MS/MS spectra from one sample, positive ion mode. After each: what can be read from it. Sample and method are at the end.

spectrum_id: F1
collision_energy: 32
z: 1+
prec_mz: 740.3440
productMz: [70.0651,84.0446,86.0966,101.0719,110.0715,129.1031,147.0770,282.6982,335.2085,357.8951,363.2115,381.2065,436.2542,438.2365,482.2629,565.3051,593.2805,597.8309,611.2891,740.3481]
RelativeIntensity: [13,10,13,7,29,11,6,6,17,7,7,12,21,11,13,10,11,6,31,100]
ion: ["C4H8N+","C4H6NO+","C5H12N+","C4H9N2O+","C5H8N3+","C6H13N2O+","C5H11N2O3+",null,null,null,null,null,null,null,null,null,null,null,null,"C30H51N7NaO13+ (precursor)"]
Ion C30H51N7NaO13+, likely [M+Na]+ of C30H51N7O13; structure open. Another ion of the same compound would help confirm this. Confidence 0.92. tR 306 s.

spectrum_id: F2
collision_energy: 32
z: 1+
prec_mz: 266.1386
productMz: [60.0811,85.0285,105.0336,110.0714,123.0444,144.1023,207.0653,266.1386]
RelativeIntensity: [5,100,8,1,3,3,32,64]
ion: ["C3H10N+ protonated trimethylamine","C4H5O2+ acylcarnitine marker","C7H5O+ benzoyl",null,"C7H7O2+ (piece *OC(=O)c1ccccc1)","C7H14NO2+ (loss of C7H6O2)","C11H11O4+ (piece *CC(CC(=O)O)OC(=O)c1ccccc1)","C14H20NO4+ (precursor)"]
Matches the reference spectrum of Benzoyl-carnitine. Formula C14H20NO4, ion [M]+, structure C[N+](C)(C)CC(CC(=O)O)OC(=O)c1ccccc1. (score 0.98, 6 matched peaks). tR 315 s.

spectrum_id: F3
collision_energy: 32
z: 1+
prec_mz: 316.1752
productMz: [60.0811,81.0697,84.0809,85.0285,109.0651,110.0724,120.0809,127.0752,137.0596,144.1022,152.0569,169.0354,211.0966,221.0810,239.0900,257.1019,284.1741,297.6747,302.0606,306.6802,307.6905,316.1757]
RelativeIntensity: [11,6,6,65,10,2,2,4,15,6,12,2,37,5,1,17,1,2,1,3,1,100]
ion: ["C3H10N+","C6H9+","C5H10N+","C4H5O2+","C7H9O+",null,null,"C7H11O2+ (loss of C8H15NO4)","C8H9O2+ (loss of C7H17NO4)","C7H14NO2+ (loss of C8H12O4)",null,null,"C11H15O4+ (loss of C4H11NO2)","C12H13O4+ (loss of C3H13NO2)",null,"C12H17O6+ (loss of C3H9N)",null,null,null,null,null,"C15H26NO6+ (precursor)"]
Lipid: CAR 8:2;O2 (C15H25NO6, [M+H]+). tR 314 s.

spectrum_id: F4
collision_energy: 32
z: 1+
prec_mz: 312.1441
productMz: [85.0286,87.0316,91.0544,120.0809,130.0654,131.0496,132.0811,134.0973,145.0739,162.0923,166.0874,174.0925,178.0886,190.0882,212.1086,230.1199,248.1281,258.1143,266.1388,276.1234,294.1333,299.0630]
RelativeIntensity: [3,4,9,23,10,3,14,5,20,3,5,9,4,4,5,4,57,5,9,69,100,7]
ion: ["C4H5O2+",null,"C7H7+","C8H10N+ (loss of C7H12O6)","C9H8N+ (loss of C6H14O6)","C9H7O+ (loss of C6H15NO5)","C9H10N+ (loss of C6H12O6)",null,null,"C10H12NO+ (loss of C5H10O5)",null,"C11H12NO+ (loss of C4H10O5)",null,null,null,null,"C14H18NO3+ (loss of CH2O2 + H2O)",null,"C14H20NO4+ (loss of CH2O2)","C15H18NO4+ (loss of 2 H2O)","C15H20NO5+ (loss of H2O)",null]
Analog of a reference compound (O=CC(NC(Cc1ccccc1)C(=O)O)C(O)C(O)C(O)CO); mass difference -15.9949, -O. Likely C15H21NO6, observed as [M+H]+. The link is tentative. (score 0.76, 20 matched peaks). tR 296 s.

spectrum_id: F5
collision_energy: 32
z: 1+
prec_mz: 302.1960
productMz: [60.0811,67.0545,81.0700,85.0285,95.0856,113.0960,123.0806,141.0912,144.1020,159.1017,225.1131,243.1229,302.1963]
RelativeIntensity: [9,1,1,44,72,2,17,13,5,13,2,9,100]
ion: ["C3H10N+",null,null,"C4H5O2+","C7H11+",null,"C8H11O+ (loss of C7H17NO4)","C8H13O2+ (loss of C7H15NO3)","C7H14NO2+ (loss of C8H14O3)","C8H15O3+ (loss of C7H13NO2)",null,"C12H19O5+ (loss of C3H9N)","C15H28NO5+ (precursor)"]
[M+H]+ of CAR 8:1;O, C15H27NO5 (rule-based lipid annotation). tR 312 s.

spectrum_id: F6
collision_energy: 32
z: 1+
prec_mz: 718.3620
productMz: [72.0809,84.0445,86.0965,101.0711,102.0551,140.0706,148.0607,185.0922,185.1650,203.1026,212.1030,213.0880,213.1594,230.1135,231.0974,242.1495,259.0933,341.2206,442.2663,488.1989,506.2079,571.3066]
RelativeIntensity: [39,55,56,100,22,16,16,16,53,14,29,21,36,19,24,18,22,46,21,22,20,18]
ion: ["C4H10N+","C4H6NO+","C5H12N+","C4H9N2O+","C4H8NO2+","C7H10NO2+","C5H10NO4+","C8H13N2O3+","C10H21N2O+","C8H15N2O4+","C9H14N3O3+",null,"C11H21N2O2+","C9H16N3O4+","C9H15N2O5+","C11H20N3O3+",null,null,null,"C19H30N5O10+","C19H32N5O11+","C24H47N2O13+ (loss of C6H5N5)"]
Ion C30H52N7O13+, likely [M+H]+ of C30H51N7O13; structure open. Class: Carboxylic acids and derivatives. Confidence 0.99. tR 305 s.

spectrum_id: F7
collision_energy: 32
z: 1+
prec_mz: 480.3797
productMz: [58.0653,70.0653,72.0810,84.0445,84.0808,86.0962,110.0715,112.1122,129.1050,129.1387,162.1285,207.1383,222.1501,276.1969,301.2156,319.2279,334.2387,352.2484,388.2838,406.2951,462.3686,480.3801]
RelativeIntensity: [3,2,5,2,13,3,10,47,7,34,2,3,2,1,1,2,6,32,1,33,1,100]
ion: ["C3H8N+","C4H8N+","C4H10N+","C4H6NO+","C5H10N+","C5H12N+","C5H8N3+","C7H14N+",null,"C7H17N2+","C11H16N+","C13H19O2+",null,null,null,null,"C20H32NO3+ (loss of C7H18N2O)","C20H34NO4+ (loss of C7H16N2)",null,"C24H40NO4+ (loss of C3H10N2)",null,"C27H50N3O4+ (precursor)"]
Ion C27H50N3O4+; neutral C27H49N3O4, RDBE 5; structure open. tR 296 s.

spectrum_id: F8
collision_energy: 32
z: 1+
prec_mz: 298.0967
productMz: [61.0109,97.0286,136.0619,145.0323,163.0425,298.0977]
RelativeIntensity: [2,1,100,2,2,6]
ion: ["C2H5S+","C5H5O2+","C5H6N5+ protonated adenine","C6H9O2S+ (loss of C5H7N5O)","C6H11O3S+ (piece *C1OC(CSC)C(O)C1O)","C11H16N5O3S+ (precursor)"]
C11H15N5O3S, seen as [M+H]+. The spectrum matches 5'-methylthioadenosine, CSCC1OC(n2cnc3c(N)ncnc32)C(O)C1O (MSI level 2). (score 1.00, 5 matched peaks). tR 299 s.

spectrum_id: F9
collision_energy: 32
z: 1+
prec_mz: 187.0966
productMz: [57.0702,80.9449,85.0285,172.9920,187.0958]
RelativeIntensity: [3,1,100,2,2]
ion: [null,null,"C4H5O2+ (loss of C5H10O2)",null,"C9H15O4+ (precursor)"]
Composition C9H15O4+; not identified further. Confidence 0.94. tR 298 s.
Structure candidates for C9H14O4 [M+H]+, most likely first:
0.18 (5-oxooxolan-3-yl) 3-methylbutanoate, CC(C)CC(=O)OC1COC(=O)C1
0.04 (5-oxooxolan-3-yl) 2-methylbutanoate, CCC(C)C(=O)OC1COC(=O)C1
0.03 (5-oxooxolan-3-yl) pentanoate, CCCCC(=O)OC1COC(=O)C1
0.75 not listed

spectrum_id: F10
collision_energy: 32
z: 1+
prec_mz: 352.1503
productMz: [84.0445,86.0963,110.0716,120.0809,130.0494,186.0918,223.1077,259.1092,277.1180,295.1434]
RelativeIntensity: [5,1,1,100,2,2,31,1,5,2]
ion: ["C4H6NO+",null,null,"C8H10N+",null,null,"C11H15N2O3+ (loss of C5H7NO3)",null,"C14H17N2O4+ (loss of C2H5NO2)",null]
Ion C16H22N3O6+, likely [M+H]+ of C16H21N3O6; structure open. Confidence 0.97. tR 311 s.
Structure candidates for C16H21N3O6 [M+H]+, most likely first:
0.20 NC(CCC(=O)NC(Cc1ccccc1)C(=O)NCC(=O)O)C(=O)O (in silico)
0.04 Glu-Phe-Gly, NC(CCC(=O)O)C(=O)NC(Cc1ccccc1)C(=O)NCC(=O)O
0.03 Gly-Phe-Glu, NCC(=O)NC(Cc1ccccc1)C(=O)NC(CCC(=O)O)C(=O)O
0.73 not listed

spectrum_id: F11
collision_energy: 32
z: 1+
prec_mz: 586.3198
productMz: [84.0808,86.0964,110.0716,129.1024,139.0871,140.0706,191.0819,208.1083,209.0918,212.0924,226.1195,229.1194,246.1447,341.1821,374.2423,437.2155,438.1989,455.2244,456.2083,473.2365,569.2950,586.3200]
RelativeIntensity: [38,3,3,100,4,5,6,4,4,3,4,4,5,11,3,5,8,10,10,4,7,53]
ion: ["C5H10N+",null,null,"C6H13N2O+",null,"C7H10NO2+","C10H11N2O2+","C10H14N3O2+",null,null,"C10H16N3O3+",null,"C10H20N3O4+",null,null,"C19H29N6O6+ (loss of C6H15NO3)","C19H28N5O7+ (loss of C6H16N2O2)","C19H31N6O7+ (loss of C6H13NO2)","C19H30N5O8+ (loss of C6H14N2O)","C19H33N6O8+ (loss of C6H11NO)","C25H41N6O9+ (loss of NH3)","C25H44N7O9+ (precursor)"]
Ion C25H44N7O9+, likely [M+H]+ of C25H43N7O9; structure open. Confidence 0.98. tR 312 s.

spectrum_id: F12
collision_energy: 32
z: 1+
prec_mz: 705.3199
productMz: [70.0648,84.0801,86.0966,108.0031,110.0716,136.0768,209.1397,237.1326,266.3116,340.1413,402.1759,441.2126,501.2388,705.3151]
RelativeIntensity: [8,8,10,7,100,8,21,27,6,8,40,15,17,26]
ion: ["C4H8N+","C5H10N+","C5H12N+",null,null,null,"C10H17N4O+",null,null,null,null,null,null,"C38H44F3N6O2S+ (precursor)"]
Level 4: C38H43F3N6O2S | [M+H]+. tR 305 s.

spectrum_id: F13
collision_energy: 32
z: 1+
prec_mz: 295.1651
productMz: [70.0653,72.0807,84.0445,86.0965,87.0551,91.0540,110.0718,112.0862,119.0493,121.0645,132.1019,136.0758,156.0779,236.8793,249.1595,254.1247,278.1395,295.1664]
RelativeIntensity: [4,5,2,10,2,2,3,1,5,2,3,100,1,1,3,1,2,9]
ion: [null,"C4H10N+",null,"C5H12N+",null,null,null,null,"C8H7O+ (loss of C7H16N2O3)",null,null,"C8H10NO+ (loss of C7H13NO3)",null,null,null,null,null,"C15H23N2O4+ (precursor)"]
[M+H]+ of C15H22N2O4: H-Tyr-Leu-OH, CC(C)CC(NC(=O)C(N)Cc1ccc(O)cc1)C(=O)O, or an isomer much like it. Class: Carboxylic acids and derivatives. Confidence 0.92. tR 307 s.
Structure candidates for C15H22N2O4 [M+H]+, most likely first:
0.39 H-Tyr-Leu-OH, CC(C)CC(NC(=O)C(N)Cc1ccc(O)cc1)C(=O)O
0.09 H-Tyr-Ile-OH, CCC(C)C(NC(=O)C(N)Cc1ccc(O)cc1)C(=O)O
0.52 not listed

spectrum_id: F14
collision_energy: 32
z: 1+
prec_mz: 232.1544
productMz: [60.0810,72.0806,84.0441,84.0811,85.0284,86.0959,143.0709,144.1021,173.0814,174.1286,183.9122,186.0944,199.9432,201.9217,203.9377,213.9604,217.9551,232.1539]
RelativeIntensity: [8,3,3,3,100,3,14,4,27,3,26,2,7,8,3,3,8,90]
ion: ["C3H10N+ (loss of C8H12O4)",null,null,null,"C4H5O2+ (loss of C7H17NO2)",null,"C7H11O3+ (loss of C4H11NO)",null,"C8H13O4+ (loss of C3H9N)",null,null,null,null,null,null,null,null,"C11H22NO4+ (precursor)"]
Fragments are those of a acylcarnitine. Mass fits CAR 4:0, C11H21NO4, as [M+H]+. tR 311 s.

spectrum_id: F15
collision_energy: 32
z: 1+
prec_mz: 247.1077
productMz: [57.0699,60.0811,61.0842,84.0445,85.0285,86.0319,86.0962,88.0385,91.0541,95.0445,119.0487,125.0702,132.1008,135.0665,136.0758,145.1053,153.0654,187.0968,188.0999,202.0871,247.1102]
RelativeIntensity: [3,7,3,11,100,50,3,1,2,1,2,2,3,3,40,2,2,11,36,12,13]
ion: [null,"C3H10N+ (loss of C10H5NO3)",null,"C4H6NO+ (loss of C9H9NO2)","C4H5O2+ (loss of C9H10N2O)",null,null,null,null,null,null,null,null,null,"C8H10NO+ (loss of C5H5NO2)",null,null,null,null,"C12H12NO2+ (loss of CH3NO)","C13H15N2O3+ (precursor)"]
Composition C13H15N2O3+; not identified further. Confidence 0.96. tR 299 s.
Structure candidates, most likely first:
0.30 Phenylacetylglutamine, NC(=O)CCC(NC(=O)Cc1ccccc1)C(=O)O as [M+H-H2O]+
0.30 Antineoplaston A10, O=C1CCC(NC(=O)Cc2ccccc2)C(=O)N1 as [M+H]+
0.04 O=C1CCC(NC(=O)C2=CC=CCC=C2)C(=O)N1 as [M+H]+
0.36 not listed

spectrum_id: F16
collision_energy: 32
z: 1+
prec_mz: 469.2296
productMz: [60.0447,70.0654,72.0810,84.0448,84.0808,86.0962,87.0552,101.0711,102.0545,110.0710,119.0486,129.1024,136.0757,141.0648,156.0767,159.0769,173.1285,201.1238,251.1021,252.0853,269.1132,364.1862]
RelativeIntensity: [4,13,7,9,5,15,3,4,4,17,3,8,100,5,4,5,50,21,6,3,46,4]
ion: ["C2H6NO+","C4H8N+","C4H10N+","C4H6NO+","C5H10N+","C5H12N+",null,"C4H9N2O+",null,"C5H8N3+",null,"C6H13N2O+","C8H10NO+",null,null,"C6H11N2O3+","C8H17N2O2+","C9H17N2O3+","C12H15N2O4+",null,"C12H17N2O5+",null]
Ion C21H33N4O8+, likely [M+H]+ of C21H32N4O8; structure open. Confidence 0.98. tR 308 s.

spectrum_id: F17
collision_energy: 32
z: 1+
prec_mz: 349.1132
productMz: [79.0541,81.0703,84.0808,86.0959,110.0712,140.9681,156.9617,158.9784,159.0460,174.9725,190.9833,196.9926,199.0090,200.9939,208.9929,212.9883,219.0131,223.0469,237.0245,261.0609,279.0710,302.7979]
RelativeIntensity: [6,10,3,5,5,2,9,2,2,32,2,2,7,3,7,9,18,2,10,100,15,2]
ion: ["C6H7+","C6H9+",null,null,null,null,"CHO9+ (loss of C13H20O)",null,null,"CH3O10+ (loss of C13H18)",null,null,"C4H7O9+ (loss of C10H14O)",null,"C5H5O9+ (loss of C9H16O)","C4H5O10+ (loss of C10H16)","C7H7O8+ (loss of C7H14O2)",null,"C7H9O9+ (loss of C7H12O)","C10H13O8+ (loss of C4H8O2)","C10H15O9+ (loss of C4H6O)",null]
Level 4: C14H21O10+. tR 316 s.

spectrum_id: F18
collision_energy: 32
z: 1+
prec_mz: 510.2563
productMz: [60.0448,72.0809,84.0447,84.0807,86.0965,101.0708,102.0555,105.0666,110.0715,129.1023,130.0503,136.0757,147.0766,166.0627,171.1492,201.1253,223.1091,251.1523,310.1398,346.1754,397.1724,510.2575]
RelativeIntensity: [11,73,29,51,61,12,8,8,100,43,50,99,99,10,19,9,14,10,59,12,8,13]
ion: ["C2H6NO+","C4H10N+","C4H6NO+","C5H10N+","C5H12N+","C4H9N2O+","C4H8NO2+","C3H9N2O2+","C5H8N3+","C6H13N2O+","C5H8NO3+","C8H10NO+","C5H11N2O3+",null,"C9H19N2O+",null,null,null,"C14H20N3O5+","C18H24N3O4+ (loss of C5H12N2O4)","C17H25N4O7+ (loss of C6H11NO)","C23H36N5O8+ (precursor)"]
Ion C23H36N5O8+, likely [M+H]+ of C23H35N5O8; structure open. Confidence 0.97. tR 299 s.
Structure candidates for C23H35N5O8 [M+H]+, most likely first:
0.13 CCC(C)C(N)C(=O)NC(CO)C(=O)NC(Cc1ccc(O)cc1)C(=O)NC(CCC(N)=O)C(=O)O (in silico)
0.87 not listed

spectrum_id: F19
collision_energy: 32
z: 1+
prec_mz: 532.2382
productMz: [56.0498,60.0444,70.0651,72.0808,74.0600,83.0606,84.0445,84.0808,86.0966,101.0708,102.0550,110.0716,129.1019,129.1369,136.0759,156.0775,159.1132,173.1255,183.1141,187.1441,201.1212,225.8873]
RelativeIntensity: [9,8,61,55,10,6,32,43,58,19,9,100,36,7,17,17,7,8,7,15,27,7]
ion: ["C3H6N+","C2H6NO+","C4H8N+","C4H10N+","C3H8NO+","C4H7N2+","C4H6NO+","C5H10N+","C5H12N+","C4H9N2O+","C4H8NO2+","C5H8N3+","C6H13N2O+",null,"C8H10NO+","C6H10N3O2+","C7H15N2O2+",null,null,"C9H19N2O2+","C7H18N2NaO3+",null]
Ion C23H35N5NaO8+, likely [M+Na]+ of C23H35N5O8; structure open. Another ion of the same compound would help confirm this. Confidence 0.92. tR 301 s.

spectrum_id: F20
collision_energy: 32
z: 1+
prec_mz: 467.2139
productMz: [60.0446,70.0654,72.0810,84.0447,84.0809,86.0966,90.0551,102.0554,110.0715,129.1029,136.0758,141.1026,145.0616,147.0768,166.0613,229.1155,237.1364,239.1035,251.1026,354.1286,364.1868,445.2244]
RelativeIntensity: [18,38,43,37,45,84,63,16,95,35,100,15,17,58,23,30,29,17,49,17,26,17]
ion: ["C2H6NO+","C4H8N+","C4H10N+","C4H6NO+","C5H10N+","C5H12N+","C3H8NO2+","C4H8NO2+","C5H8N3+","C6H13N2O+","C8H10NO+","C7H13N2O+","C5H9N2O3+","C5H11N2O3+","C7H8N3O2+",null,"C13H19NO3+•","C11H15N2O4+","C12H15N2O4+","C15H20N3O7+ (loss of C6H11NO)","C18H26N3O5+ (loss of C3H5NO3)",null]
Ion C21H31N4O8+, likely [M+H]+ of C21H30N4O8; structure open. Confidence 0.95. tR 299 s.

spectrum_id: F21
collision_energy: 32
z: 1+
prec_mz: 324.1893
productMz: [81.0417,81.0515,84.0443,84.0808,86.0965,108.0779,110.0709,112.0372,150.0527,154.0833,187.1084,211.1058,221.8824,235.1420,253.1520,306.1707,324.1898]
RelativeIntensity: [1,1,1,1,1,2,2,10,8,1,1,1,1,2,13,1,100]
ion: ["C2H6N2Na+",null,"C4H6NO+","C5H10N+","C5H12N+","C5H11NNa+","C5H8N3+","C3H7NNaO2+","C6H9NNaO2+ (loss of C8H18N2O2)",null,"C8H15N2O3+ (loss of C6H12NNaO)","C8H16N2NaO3+ (loss of C6H11NO)",null,"C11H20N2NaO2+ (loss of C3H7NO2)","C11H22N2NaO3+ (loss of C3H5NO)",null,"C14H27N3NaO4+ (precursor)"]
Ion C14H27N3NaO4+, likely [M+Na]+ of C14H27N3O4; structure open. Another ion of the same compound would help confirm this. Confidence 0.92. tR 300 s.

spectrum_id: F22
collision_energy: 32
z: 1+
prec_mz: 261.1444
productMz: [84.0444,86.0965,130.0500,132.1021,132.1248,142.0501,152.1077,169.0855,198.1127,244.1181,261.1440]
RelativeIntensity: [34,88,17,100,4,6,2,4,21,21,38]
ion: ["C4H6NO+ (loss of C7H15NO4)","C5H12N+ (loss of C6H9NO5)","C5H8NO3+ (loss of C6H13NO2)","C6H14NO2+ (loss of C5H7NO3)",null,"C6H8NO3+ (loss of C5H13NO2)","C9H14NO+ (loss of C2H7NO4)","C9H13O3+ (loss of C2H8N2O2)","C10H16NO3+ (loss of CH5NO2)","C11H18NO5+ (loss of NH3)","C11H21N2O5+ (precursor)"]
Neutral formula C11H20N2O5 ([M+H]+); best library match gamma-Glutamylleucine, SMILES CC(C)CC(NC(=O)CCC(N)C(=O)O)C(=O)O. Stereochemistry is not determined. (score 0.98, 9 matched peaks). tR 317 s.

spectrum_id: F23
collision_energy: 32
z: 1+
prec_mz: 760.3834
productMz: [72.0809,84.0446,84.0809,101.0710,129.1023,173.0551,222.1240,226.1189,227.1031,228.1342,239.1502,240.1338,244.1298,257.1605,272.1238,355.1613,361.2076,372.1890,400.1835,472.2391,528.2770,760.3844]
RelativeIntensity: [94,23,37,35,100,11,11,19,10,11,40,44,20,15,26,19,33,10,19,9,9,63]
ion: ["C4H10N+","C4H6NO+","C5H10N+","C4H9N2O+","C6H13N2O+","C6H9N2O4+","C11H16N3O2+","C10H16N3O3+","C10H15N2O4+","C10H18N3O3+","C11H19N4O2+","C11H18N3O3+",null,"C11H21N4O3+","C11H18N3O5+",null,"C15H29N4O6+",null,null,null,null,"C31H54N9O13+ (precursor)"]
Ion C31H54N9O13+, likely [M+H]+ of C31H53N9O13; structure open. Confidence 0.97. tR 292 s.
Structure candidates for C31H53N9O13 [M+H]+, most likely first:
0.11 CC(C)C(NC(=O)C(CC(=O)O)NC(=O)C(CCCCN)NC(=O)C(CCC(N)=O)NC(=O)C(NC(=O)CNC(=O)C(N)CC(=O)O)C(C)C)C(=O)O (in silico)
0.89 not listed

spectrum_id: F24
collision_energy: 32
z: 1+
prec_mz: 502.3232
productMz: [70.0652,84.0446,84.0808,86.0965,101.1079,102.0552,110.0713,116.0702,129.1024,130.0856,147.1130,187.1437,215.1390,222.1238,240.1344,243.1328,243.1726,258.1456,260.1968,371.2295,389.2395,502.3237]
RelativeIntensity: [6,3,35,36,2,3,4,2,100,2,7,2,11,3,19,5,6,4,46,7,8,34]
ion: ["C4H8N+",null,"C5H10N+","C5H12N+",null,null,"C5H8N3+",null,"C6H13N2O+",null,"C6H15N2O2+",null,"C10H19N2O3+",null,"C11H18N3O3+",null,null,null,"C12H26N3O3+","C17H31N4O5+ (loss of C6H13NO2)","C17H33N4O6+ (loss of C6H11NO)","C23H44N5O7+ (precursor)"]
Ion C23H44N5O7+, likely [M+H]+ of C23H43N5O7; structure open. Confidence 0.95. tR 313 s.

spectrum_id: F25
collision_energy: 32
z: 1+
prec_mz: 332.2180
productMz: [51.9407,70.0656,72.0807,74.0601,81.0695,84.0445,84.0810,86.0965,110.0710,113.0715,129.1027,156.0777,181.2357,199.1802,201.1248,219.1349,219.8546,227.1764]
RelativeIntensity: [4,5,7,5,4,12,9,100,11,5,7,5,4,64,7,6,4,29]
ion: [null,"C4H8N+","C4H10N+","C3H8NO+","C6H9+","C4H6NO+","C5H10N+","C5H12N+","C5H8N3+","C5H9N2O+","C6H13N2O+","C6H10N3O2+ (loss of C9H20O3)",null,"C11H23N2O+ (loss of C4H7NO4)",null,"C9H19N2O4+ (loss of C6H11NO)",null,"C12H23N2O2+ (loss of C3H7NO3)"]
Ion C15H30N3O5+, likely [M+H]+ of C15H29N3O5; structure open. Confidence 0.96. tR 321 s.

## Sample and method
Source: Homo sapiens
Mass spectrometer: Thermo Q Exactive HF-X Orbitrap
Study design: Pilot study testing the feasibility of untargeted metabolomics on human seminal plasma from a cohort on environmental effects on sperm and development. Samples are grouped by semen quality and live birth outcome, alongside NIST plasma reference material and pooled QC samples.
Material: seminal plasma
Birth outcome: Not-live birth
Clinical group: low semen quality
Run details: chromatography: Reversed phase; Acquity UPLC HSS T3 C18 (100 x 2.1mm, 1.8um); seminal quality: LSQ
Project: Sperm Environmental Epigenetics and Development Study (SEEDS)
